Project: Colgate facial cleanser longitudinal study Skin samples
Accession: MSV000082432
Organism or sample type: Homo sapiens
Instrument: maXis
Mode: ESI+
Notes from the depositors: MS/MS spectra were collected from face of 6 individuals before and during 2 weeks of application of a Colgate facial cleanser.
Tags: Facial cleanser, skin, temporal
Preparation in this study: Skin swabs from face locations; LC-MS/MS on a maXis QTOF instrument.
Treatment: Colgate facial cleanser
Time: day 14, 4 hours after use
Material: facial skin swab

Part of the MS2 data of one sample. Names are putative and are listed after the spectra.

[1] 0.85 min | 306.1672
{306.166, 67} (C12H24N3O6+ precursor),{289.159, 9},{288.159, 20},{270.154, 17},{220.140, 7},{219.137, 26},{175.072, 100} (C6H11N2O4+),{173.125, 7},{148.079, 7},{147.081, 28} (C10H11O+),
{132.102, 31} (C6H14NO2+),{129.071, 10},{97.077, 7} (C5H9N2+),{86.096, 16} (C5H12N+)
[2] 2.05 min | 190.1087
{190.108, 100} (C8H16NO4+ precursor),{173.096, 4},{172.096, 41} (C8H14NO3+ (loss of H2O)),{167.974, 5},{157.971, 3},{145.100, 6},{144.102, 99} (C7H14NO2+ (loss of CH2O2)),{118.086, 6} (C5H12NO2+ (loss of C3H4O2))
[3] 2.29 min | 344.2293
{344.229, 21} (C14H34NO8+ precursor),{328.208, 13},{327.201, 100} (C14H31O8+ (loss of NH3)),{283.175, 4},{215.105, 3},{214.121, 7},{177.113, 6} (C8H17O4+ (*CCOCCOCCOCCO)),{133.087, 14} (C6H13O3+ (*CCOCCOCCO)),{89.060, 6} (C4H9O2+ (*CCOCCO))
[4] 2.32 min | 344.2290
{344.228, 15} (C14H34NO8+ precursor),{329.209, 6},{328.204, 16},{327.202, 100} (C14H31O8+ (loss of NH3)),{215.104, 9},{187.109, 5},{177.114, 11},{133.088, 15},{89.060, 7} (C4H9O2+ (*CCOCCO))
[5] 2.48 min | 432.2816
{432.282, 82} (C18H42NO10+ precursor),{430.251, 4},{430.179, 7},{417.185, 5},{416.259, 30},{415.253, 100} (C18H39O10+ (loss of NH3)),{371.228, 4} (C16H35O9+ (loss of C2H7NO)),{330.161, 4},{327.204, 8},{221.138, 8} (C10H21O5+),
{216.151, 4},{195.119, 5},{177.110, 8},{133.088, 31}
[6] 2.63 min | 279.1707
{279.170, 100} (C15H23N2O3+ precursor),{261.159, 6} (C15H21N2O2+ (loss of H2O)),{255.019, 4},{234.177, 5},{233.160, 6},{219.112, 3} (C12H15N2O2+ (loss of C3H8O)),{209.101, 4},{201.107, 4},{166.089, 5},{132.100, 4},
{130.044, 5},{120.081, 51} (C8H10N+),{107.083, 4},{104.052, 3}
[7] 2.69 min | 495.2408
{495.242, 100} (C20H40NaO12+ precursor),{493.194, 1},{438.244, 1},{437.240, 12} (C20H37O10+ (loss of H3NaO2)),{393.211, 1},{311.192, 1},{295.133, 1},{279.129, 1},{275.107, 1},{267.158, 1},
{227.214, 1},{211.132, 1} (C12H19O3+),{181.050, 1} (C9H9O4+),{130.083, 1}
[8] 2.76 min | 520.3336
{520.335, 100} (C22H50NO12+ precursor),{504.311, 16},{503.308, 66} (C22H47O12+ (loss of NH3)),{353.220, 3},{221.140, 2},{177.114, 11},{133.088, 19},{89.060, 6} (C4H9O2+)
[9] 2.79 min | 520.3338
{520.334, 100} (C22H50NO12+ precursor),{518.302, 2},{517.284, 4},{505.321, 3},{504.309, 16},{503.309, 62} (C22H47O12+ (loss of NH3)),{459.282, 3} (C20H43O11+ (loss of C2H7NO)),{265.182, 2},{221.139, 3} (C10H21O5+),{177.114, 12},
{133.088, 17},{89.060, 8} (C4H9O2+)
[10] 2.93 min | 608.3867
{608.385, 100} (C26H58NO14+ precursor),{606.337, 1},{605.337, 1},{593.363, 2},{592.361, 9},{591.358, 25} (C26H55O14+ (loss of NH3)),{547.338, 1},{309.200, 1},{265.164, 2} (C12H25O6+),{221.141, 3},
{177.114, 15},{175.096, 1} (C8H15O4+),{133.086, 14} (C6H13O3+),{89.062, 4}
[11] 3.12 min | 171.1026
{153.093, 15},{143.099, 9},{136.083, 10},{125.097, 100} (C8H13O+ (loss of CH2O2)),{111.083, 15},{107.084, 20} (C8H11+ (loss of CH2O2 + H2O)),{97.102, 89} (C7H13+ (loss of C2H2O3)),{81.073, 12}
[12] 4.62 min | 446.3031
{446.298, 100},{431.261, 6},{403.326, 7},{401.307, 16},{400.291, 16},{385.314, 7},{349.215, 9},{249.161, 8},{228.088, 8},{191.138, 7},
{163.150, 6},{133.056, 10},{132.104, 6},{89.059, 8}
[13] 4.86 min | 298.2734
{298.273, 41} (C18H36NO2+ precursor),{281.270, 22},{280.264, 100} (C18H34NO+ (loss of H2O)),{280.196, 12},{275.262, 17},{263.194, 12},{262.265, 13},{257.246, 49} (C16H33O2+ (loss of C2H3N)),{250.252, 12} (C17H32N+ (loss of CH4O2)),{239.216, 11},
{227.145, 12},{197.196, 13},{125.136, 19},{93.069, 12} (C7H9+)
[14] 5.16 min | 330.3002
{330.303, 47} (C19H40NO3+ precursor),{312.290, 48} (C19H38NO2+ (loss of H2O)),{312.248, 11},{295.277, 27},{294.279, 100} (C19H36NO+ (loss of 2 H2O)),{292.269, 11},{277.254, 25} (C19H33O+ (loss of 2 H2O + NH3)),{274.253, 13},{264.270, 24} (C18H34N+ (loss of CH6O3)),{262.246, 12},
{216.126, 10},{211.219, 10},{108.082, 14},{97.102, 13}
[15] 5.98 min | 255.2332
{255.233, 34} (C16H31O2+ precursor),{238.218, 12},{237.222, 100} (C16H29O+ (loss of H2O)),{220.215, 12},{219.211, 57} (C16H27+ (loss of 2 H2O)),{199.168, 12} (C12H23O2+ (loss of C4H8)),{195.207, 12},{181.160, 24} (C12H21O+ (loss of C4H10O)),{177.164, 13} (C13H21+ (loss of C3H10O2)),{171.138, 14} (C10H19O2+ (loss of C6H12)),
{167.150, 19},{157.127, 14},{143.109, 27},{109.105, 12}
[16] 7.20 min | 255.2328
{255.233, 55} (C16H31O2+ precursor),{238.227, 20},{237.222, 100} (C16H29O+ (loss of H2O)),{220.216, 11},{219.211, 63} (C16H27+ (loss of 2 H2O)),{199.170, 9} (C12H23O2+ (loss of C4H8)),{185.154, 12} (C11H21O2+ (loss of C5H10)),{181.159, 9} (C12H21O+ (loss of C4H10O)),{171.139, 10} (C10H19O2+ (loss of C6H12)),{167.144, 13} (C11H19O+ (loss of C5H12O)),
{163.148, 10},{157.122, 10} (C9H17O2+ (loss of C7H14)),{149.133, 12},{139.112, 14} (C9H15O+)
[17] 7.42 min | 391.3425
{391.341, 100} (C22H47O5+ precursor),{286.282, 5},{285.280, 5} (C18H37O2+),{243.206, 2},{241.252, 3} (C16H33O+),{196.124, 6},{195.122, 60} (C8H19O5+),{177.113, 8},{167.030, 3},{134.091, 2},
{133.089, 16},{125.135, 3},{107.070, 2},{89.061, 10}
[18] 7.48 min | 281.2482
{281.246, 45} (C18H33O2+ precursor),{264.238, 22},{263.235, 100} (C18H31O+ (loss of H2O)),{246.226, 17},{245.224, 48} (C18H29+ (loss of 2 H2O)),{221.226, 8} (C16H29+ (loss of C2H4O2)),{193.161, 9},{181.158, 9} (C12H21O+),{175.151, 9},{163.150, 11},
{125.133, 18} (C9H17+),{111.116, 21} (C8H15+),{97.103, 24},{83.087, 14} (C6H11+)
[19] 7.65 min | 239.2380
{239.239, 100} (C16H31O+ precursor),{221.225, 19} (C16H29+ (loss of H2O)),{157.167, 14},{151.145, 17},{137.132, 30} (C10H17+),{123.118, 36} (C9H15+),{113.135, 14},{109.104, 54},{99.116, 24} (C7H15+),{97.102, 49} (C7H13+),
{95.086, 96} (C7H11+),{85.103, 67},{84.092, 13},{83.087, 27}
[20] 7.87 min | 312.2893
{310.309, 23},{289.267, 14},{272.265, 19},{271.262, 100} (C17H35O2+ (loss of C2H3N)),{270.287, 6},{253.250, 23} (C17H33O+ (loss of C2H5NO)),{209.083, 6},{179.184, 6},{167.143, 7} (C11H19O+),{137.135, 6},
{107.085, 6} (C8H11+),{99.116, 6} (C7H15+),{95.089, 5},{83.088, 7}
[21] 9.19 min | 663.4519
{663.460, 100} (C42H64O4P+ precursor),{608.399, 9},{607.393, 51} (C38H56O4P+ (loss of C4H8)),{552.341, 23},{551.329, 40} (C34H48O4P+),{496.274, 15},{495.269, 67} (C30H40O4P+),{440.203, 12},{439.206, 32} (C26H32O4P+),{384.143, 8},
{383.146, 19},{327.078, 28},{307.120, 10},{297.278, 22}
[22] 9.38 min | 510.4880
{492.483, 100},{475.463, 27},{282.277, 23} (C18H36NO+),{267.142, 20},{265.273, 38},{264.271, 83},{254.246, 21} (C16H32NO+),{250.261, 23},{239.146, 22},{236.239, 67} (C16H30N+),
{235.210, 25},{194.208, 22},{142.937, 33},{128.157, 19}

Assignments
1 (306.1672): Ion C12H24N3O6+, likely [M+H]+ of C12H23N3O6; structure open. Class: Polypeptides.
Candidates for C12H23N3O6 [M+H]+, with the chance of each: Ser-Ser-Leu, CC(C)CC(NC(=O)C(CO)NC(=O)C(N)CO)C(=O)O: 30%; Ser-Ser-Ile, CCC(C)C(NC(=O)C(CO)NC(=O)C(N)CO)C(=O)O: 11%; not listed: 59%
2 (190.1087): Composition C8H16NO4+; not identified further. Class: Carboxylic acids and derivatives.
3 (344.2293): Best structure, with high confidence: heptaethylene glycol, OCCOCCOCCOCCOCCOCCOCCO (C14H30O8, [M+NH4]+). Class: Organooxygen compounds.
Candidates for C14H30O8 [M+NH4]+, with the chance of each: heptaethylene glycol, OCCOCCOCCOCCOCCOCCOCCO: 96%; not listed: 4%
4 (344.2290): Best structure, with high confidence: heptaethylene glycol, OCCOCCOCCOCCOCCOCCOCCO (C14H30O8, [M+NH4]+). Class: Organooxygen compounds.
Candidates for C14H30O8 [M+NH4]+, with the chance of each: heptaethylene glycol, OCCOCCOCCOCCOCCOCCOCCO: 95%; not listed: 5%
5 (432.2816): Composition C18H42NO10+; not identified further. Class: Organooxygen compounds.
6 (279.1707): Ion C15H23N2O3+, likely [M+H]+ of C15H22N2O3; structure open. Class: Carboxylic acids and derivatives.
7 (495.2408): Composition C20H40NaO12+; not identified further. This ion alone may not settle the call.
8 (520.3336): Composition C22H50NO12+; not identified further. Class: Organooxygen compounds.
9 (520.3338): Composition C22H50NO12+; not identified further. Class: Organooxygen compounds.
10 (608.3867): Composition C26H58NO14+; not identified further. Class: Organooxygen compounds.
11 (171.1026): Composition C9H15O3+; not identified further.
12 (446.3031): Not annotated.
13 (298.2734): Composition C18H36NO2+; not identified further.
14 (330.3002): Composition C19H40NO3+; not identified further.
15 (255.2332): Composition C16H31O2+; not identified further.
16 (255.2328): Composition C16H31O2+; not identified further.
17 (391.3425): Ion C22H47O5+, likely [M+H]+ of C22H46O5; structure open. Class: Organooxygen compounds.
Candidates for C22H46O5 [M+H]+, with the chance of each: 2-[2-[2-(2-tetradecoxyethoxy)ethoxy]ethoxy]ethanol, CCCCCCCCCCCCCCOCCOCCOCCOCCO: 58%; not listed: 42%
18 (281.2482): Ion C18H33O2+, likely [M+H]+ of C18H32O2; structure open.
19 (239.2380): Composition C16H31O+; not identified further. Class: Fatty Acyls.
20 (312.2893): Composition C19H38NO2+; not identified further.
21 (663.4519): C42H63O4P, [M+H]+: Tris(2,4-di-tert-butylphenyl)phosphate or an isomer (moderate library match). CC(C)(C)c1ccc(OP(=O)(Oc2ccc(C(C)(C)C)cc2C(C)(C)C)Oc2ccc(C(C)(C)C)cc2C(C)(C)C)c(C(C)(C)C)c1. (Organic acids and derivatives / Organic phosphoric acids and derivatives)
22 (510.4880): Cer 32:1;O2, C32H63NO3, [M+H]+; ceramide by its class-specific fragments. Only the total of carbons and double bonds is known.
